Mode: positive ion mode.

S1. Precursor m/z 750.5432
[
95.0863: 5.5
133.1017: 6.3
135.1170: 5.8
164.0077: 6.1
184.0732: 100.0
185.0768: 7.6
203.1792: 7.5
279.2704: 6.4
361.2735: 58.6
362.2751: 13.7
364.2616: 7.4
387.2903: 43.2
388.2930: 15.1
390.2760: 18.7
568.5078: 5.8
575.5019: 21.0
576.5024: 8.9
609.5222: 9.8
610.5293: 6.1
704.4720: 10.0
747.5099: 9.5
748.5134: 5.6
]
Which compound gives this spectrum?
Ion formula C43H77NO7P+; adduct and structure open. Likely class: Glycerophospholipids. Estimated probability 0.99. tR 9.2 min.

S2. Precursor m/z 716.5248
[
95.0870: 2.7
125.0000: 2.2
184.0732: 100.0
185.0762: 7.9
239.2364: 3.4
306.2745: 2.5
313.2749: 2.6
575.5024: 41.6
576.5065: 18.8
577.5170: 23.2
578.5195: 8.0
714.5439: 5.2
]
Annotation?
Ion formula C39H75NO8P+; adduct and structure open. Estimated probability 1.00. tR 9.2 min.

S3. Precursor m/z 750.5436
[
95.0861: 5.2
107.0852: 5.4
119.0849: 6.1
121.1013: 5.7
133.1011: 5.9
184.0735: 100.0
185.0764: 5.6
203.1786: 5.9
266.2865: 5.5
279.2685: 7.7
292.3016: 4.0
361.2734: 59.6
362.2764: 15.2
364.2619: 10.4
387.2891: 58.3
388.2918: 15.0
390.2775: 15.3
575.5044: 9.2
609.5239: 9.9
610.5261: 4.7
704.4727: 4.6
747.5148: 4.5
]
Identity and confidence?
Ion formula C43H77NO7P+; adduct and structure open. Estimated probability 1.00. tR 9.3 min.

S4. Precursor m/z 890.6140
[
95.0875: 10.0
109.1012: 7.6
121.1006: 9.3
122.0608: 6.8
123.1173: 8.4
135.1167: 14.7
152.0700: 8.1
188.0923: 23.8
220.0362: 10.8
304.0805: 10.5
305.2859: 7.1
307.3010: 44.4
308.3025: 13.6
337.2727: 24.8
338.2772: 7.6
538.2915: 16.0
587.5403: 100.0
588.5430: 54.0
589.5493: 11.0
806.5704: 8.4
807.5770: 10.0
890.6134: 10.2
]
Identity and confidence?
C47H89NO12P+; most likely C47H88NO12P as [M+H]+. No structure assigned. Estimated probability 0.96. tR 9.3 min.
Chance of each structure for C47H88NO12P [M+H]+: CCCCCC=CCC=CCCCCCCCC(=O)OC(COCCCCCCCCC=CCCCCCCCC)COP(=O)(O)OCCNCC1(O)OCC(O)C(O)C1O (in silico), p=13% | not listed, p=87%

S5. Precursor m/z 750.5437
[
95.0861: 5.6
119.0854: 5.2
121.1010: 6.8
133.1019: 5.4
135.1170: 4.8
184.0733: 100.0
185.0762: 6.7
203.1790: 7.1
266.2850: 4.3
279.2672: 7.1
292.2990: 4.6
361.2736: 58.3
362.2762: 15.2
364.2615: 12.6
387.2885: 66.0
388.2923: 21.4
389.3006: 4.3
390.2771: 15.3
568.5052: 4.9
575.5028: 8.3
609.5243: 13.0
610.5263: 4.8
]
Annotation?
Peaks explained: 390.2771 C20H41NO4P+, 387.2885 C25H39O3+, 361.2736 C23H37O3+. Ion formula C43H77NO7P+; adduct and structure open. Likely class: Glycerophospholipids. Estimated probability 0.99. tR 9.3 min.

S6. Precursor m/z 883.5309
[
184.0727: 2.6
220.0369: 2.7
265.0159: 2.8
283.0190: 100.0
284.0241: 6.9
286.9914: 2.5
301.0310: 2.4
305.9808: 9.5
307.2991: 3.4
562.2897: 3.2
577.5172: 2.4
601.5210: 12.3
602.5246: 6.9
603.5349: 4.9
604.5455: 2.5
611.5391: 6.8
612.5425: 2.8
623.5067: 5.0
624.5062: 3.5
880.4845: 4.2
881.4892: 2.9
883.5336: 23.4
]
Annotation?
[M+Na]+ of PI 36:3, C45H81O13P. Estimated probability 0.90. tR 9.4 min.

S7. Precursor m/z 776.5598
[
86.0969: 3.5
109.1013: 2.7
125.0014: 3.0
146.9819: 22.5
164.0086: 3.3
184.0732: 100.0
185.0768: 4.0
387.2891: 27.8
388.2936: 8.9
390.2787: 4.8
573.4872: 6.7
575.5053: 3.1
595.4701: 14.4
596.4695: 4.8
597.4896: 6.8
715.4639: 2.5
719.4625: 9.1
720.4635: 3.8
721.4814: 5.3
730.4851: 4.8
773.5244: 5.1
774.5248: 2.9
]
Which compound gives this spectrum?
Ion formula C45H79NO7P+; adduct and structure open. Likely class: Glycerophospholipids. Estimated probability 0.92. tR 9.5 min.

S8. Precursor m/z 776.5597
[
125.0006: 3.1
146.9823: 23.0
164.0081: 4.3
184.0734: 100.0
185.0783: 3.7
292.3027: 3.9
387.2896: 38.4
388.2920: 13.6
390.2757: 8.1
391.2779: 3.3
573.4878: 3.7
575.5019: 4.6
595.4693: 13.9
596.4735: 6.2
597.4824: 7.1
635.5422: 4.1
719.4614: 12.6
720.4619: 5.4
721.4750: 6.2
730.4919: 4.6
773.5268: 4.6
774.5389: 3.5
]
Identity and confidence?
Fragment formulas: 595.4693 C32H68O7P+, 387.2896 C25H39O3+. Ion formula C45H79NO7P+; adduct and structure open. Estimated probability 0.92. tR 9.5 min.

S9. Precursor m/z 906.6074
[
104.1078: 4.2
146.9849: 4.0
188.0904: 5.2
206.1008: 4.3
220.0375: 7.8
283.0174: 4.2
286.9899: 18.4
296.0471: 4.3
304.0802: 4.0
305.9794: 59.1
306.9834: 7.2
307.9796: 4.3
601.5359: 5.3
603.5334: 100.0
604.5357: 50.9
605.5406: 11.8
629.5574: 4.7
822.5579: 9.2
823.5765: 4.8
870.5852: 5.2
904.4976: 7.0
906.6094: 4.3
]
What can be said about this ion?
C47H89NO13P+; most likely C47H88NO13P as [M+H]+. No structure assigned. Likely class: Glycerophospholipids. Estimated probability 0.96. tR 9.5 min.
Chance of each structure for C47H88NO13P [M+H]+: CCCCCC=CCC=CCCCCCCCC(=O)OC(COC(=O)CCCCCCCCCCCCCCCCC)COP(=O)(O)OCCNCC1(O)OCC(O)C(O)C1O, p=46% | not listed, p=54%

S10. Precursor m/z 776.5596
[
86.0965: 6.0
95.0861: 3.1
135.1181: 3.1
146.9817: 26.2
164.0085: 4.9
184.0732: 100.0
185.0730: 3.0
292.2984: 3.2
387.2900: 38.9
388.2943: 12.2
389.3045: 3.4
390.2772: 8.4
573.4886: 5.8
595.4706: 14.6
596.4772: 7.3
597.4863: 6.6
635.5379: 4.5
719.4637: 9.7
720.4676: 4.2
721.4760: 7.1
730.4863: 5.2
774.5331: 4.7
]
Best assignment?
Fragments: 573.4886 C37H65O4+, 390.2772 C20H41NO4P+, 387.2900 C25H39O3+, 86.0965 C5H12N+. Ion formula C45H79NO7P+; adduct and structure open. Likely class: Glycerophospholipids. Estimated probability 0.92. tR 9.5 min.

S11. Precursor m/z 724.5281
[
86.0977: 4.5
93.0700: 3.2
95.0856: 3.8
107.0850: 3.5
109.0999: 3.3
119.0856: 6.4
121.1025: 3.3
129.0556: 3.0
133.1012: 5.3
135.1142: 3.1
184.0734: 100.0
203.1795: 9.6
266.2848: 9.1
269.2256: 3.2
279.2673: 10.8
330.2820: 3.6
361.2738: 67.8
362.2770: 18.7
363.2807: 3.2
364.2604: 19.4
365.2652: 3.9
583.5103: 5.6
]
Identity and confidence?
Ion formula C41H75NO7P+; adduct and structure open. Likely class: Glycerophospholipids. Estimated probability 0.99. tR 9.6 min.

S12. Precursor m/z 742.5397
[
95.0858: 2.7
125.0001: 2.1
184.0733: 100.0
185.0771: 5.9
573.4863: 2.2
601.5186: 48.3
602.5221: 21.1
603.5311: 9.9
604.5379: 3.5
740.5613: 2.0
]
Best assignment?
Ion formula C41H77NO8P+; adduct and structure open. Likely class: Glycerophospholipids. Estimated probability 0.99. tR 9.6 min.

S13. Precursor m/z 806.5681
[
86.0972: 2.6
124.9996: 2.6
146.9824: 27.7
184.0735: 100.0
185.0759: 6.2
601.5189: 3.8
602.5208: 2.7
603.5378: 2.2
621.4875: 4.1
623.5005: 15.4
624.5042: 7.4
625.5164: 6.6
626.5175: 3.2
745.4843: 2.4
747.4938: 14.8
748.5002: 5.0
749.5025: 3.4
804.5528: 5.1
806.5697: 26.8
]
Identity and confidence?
C46H81NO8P+; most likely C46H80NO8P as [M+H]+. No structure assigned. Likely class: Glycerophospholipids. Estimated probability 0.92. tR 9.7 min.

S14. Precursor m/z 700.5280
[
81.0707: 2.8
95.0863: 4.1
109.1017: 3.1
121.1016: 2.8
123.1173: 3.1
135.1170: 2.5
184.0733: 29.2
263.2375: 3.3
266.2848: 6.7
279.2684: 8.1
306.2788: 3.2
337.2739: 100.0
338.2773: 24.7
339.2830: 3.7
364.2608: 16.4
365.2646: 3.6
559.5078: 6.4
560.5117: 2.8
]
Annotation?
Ion formula C39H75NO7P+; adduct and structure open. Likely class: Glycerophospholipids. Estimated probability 1.00. tR 9.7 min.

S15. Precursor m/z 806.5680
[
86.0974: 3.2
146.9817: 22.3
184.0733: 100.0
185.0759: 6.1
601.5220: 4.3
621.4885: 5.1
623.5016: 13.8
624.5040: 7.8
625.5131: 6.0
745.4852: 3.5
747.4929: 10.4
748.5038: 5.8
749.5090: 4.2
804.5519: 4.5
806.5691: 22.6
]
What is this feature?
C46H81NO8P+; most likely C46H80NO8P as [M+H]+. No structure assigned. Likely class: Glycerophospholipids. Estimated probability 0.95. tR 9.7 min.

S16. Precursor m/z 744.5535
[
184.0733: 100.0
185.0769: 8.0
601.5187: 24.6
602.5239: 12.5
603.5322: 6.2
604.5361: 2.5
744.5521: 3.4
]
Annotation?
Ion formula C41H79NO8P+; adduct and structure open. Likely class: Glycerophospholipids. Estimated probability 0.99. tR 9.7 min.

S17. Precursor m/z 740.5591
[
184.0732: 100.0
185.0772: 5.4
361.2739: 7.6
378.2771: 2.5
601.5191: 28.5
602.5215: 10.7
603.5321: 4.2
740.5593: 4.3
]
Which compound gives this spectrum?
[M+H]+ of PC O-34:4, C42H78NO7P (rule-based lipid annotation). Only the total of carbons and double bonds is known. tR 9.7 min.

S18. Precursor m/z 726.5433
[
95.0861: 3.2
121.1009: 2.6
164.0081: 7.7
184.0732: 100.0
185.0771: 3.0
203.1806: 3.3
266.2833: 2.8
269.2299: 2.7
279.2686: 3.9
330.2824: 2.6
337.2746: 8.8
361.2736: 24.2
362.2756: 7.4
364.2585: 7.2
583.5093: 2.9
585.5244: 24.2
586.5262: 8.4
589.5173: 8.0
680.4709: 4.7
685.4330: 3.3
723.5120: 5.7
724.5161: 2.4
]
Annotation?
Ion formula C41H77NO7P+; adduct and structure open. Estimated probability 0.94. tR 9.7 min.

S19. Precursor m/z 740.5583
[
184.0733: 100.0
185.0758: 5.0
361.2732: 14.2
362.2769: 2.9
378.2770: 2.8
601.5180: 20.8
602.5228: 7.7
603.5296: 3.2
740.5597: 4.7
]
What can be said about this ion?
Level 3: PC O-34:4 | C42H78NO7P | [M+H]+. Sum composition; the individual chains are not resolved. tR 9.7 min.

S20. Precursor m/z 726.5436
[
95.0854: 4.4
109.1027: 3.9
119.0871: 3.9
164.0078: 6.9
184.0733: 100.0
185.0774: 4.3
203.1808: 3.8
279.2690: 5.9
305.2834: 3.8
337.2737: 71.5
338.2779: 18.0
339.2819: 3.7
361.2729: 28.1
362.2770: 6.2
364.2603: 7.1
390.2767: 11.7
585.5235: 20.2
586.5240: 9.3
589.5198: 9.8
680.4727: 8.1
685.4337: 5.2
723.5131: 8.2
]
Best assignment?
Ion formula C41H77NO7P+; adduct and structure open. Likely class: Glycerophospholipids. Estimated probability 0.94. tR 9.8 min.

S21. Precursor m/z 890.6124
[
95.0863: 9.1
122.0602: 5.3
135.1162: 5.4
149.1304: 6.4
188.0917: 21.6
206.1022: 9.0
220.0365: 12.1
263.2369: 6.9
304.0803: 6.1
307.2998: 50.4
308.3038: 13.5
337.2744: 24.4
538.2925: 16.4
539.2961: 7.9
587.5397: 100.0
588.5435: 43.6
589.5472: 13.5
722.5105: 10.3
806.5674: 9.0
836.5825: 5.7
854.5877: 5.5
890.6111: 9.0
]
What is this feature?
Fragment formulas: 587.5397 C39H71O3+, 337.2744 C21H37O3+, 307.2998 C21H39O+, 188.0917 C8H14NO4+. C47H89NO12P+; most likely C47H88NO12P as [M+H]+. No structure assigned. Likely class: Glycerophospholipids. Estimated probability 0.95. tR 9.8 min.
Chance of each structure for C47H88NO12P [M+H]+: CCCCCC=CCC=CCCCCCCCC(=O)OC(COCCCCCCCCC=CCCCCCCCC)COP(=O)(O)OCCNCC1(O)OCC(O)C(O)C1O (in silico), p=13% | not listed, p=87%

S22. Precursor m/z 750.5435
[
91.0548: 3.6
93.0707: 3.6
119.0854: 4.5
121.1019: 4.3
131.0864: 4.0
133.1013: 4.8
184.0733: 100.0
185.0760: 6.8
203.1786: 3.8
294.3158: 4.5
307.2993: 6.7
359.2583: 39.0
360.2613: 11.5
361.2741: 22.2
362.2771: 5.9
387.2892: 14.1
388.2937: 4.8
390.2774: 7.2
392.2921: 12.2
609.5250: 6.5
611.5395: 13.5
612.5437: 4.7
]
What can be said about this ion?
Ion formula C43H77NO7P+; adduct and structure open. Likely class: Glycerophospholipids. Estimated probability 1.00. tR 9.8 min.

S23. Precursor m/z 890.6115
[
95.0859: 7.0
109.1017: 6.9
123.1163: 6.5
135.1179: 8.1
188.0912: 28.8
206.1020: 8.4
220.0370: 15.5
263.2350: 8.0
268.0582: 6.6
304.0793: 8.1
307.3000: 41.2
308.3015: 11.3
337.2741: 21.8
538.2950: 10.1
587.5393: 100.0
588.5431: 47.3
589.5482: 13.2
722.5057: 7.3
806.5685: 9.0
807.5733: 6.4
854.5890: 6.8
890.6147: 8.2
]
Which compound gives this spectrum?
Assigned ions: 587.5393 C39H71O3+, 307.3000 C21H39O+, 188.0912 C8H14NO4+. C47H89NO12P+; most likely C47H88NO12P as [M+H]+. No structure assigned. Likely class: Glycerophospholipids. Estimated probability 0.96. tR 9.8 min.
Chance of each structure for C47H88NO12P [M+H]+: CCCCCC=CCC=CCCCCCCCC(=O)OC(COCCCCCCCCC=CCCCCCCCC)COP(=O)(O)OCCNCC1(O)OCC(O)C(O)C1O (in silico), p=13% | not listed, p=87%

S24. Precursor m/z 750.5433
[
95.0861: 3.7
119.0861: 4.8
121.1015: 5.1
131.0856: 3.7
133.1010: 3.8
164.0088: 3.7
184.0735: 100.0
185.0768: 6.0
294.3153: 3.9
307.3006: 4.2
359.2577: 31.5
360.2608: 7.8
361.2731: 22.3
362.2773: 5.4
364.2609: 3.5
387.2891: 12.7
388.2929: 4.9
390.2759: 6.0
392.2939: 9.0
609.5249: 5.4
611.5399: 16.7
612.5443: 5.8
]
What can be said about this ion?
Assigned ions: 361.2731 C23H37O3+, 359.2577 C23H35O3+. Ion formula C43H77NO7P+; adduct and structure open. Likely class: Glycerophospholipids. Estimated probability 1.00. tR 9.8 min.

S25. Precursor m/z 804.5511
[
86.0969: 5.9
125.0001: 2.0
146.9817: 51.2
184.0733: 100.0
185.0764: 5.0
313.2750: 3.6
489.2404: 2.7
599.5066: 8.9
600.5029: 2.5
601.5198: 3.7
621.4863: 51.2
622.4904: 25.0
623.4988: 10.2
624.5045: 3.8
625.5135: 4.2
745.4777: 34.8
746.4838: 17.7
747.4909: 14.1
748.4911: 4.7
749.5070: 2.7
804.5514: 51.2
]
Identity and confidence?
Ion formula C44H80NNaO8P+; adduct and structure open. Likely class: Glycerophospholipids. Estimated probability 0.98. tR 9.9 min.

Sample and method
MS platform: maXis
This injection: a blank or control run
Method: C18 RP-UPLC, Bruker maXis Impact QTOF
Material: food
Extract: ethanol
Dataset: ONR - Human Diet - QTOF
Tags: food
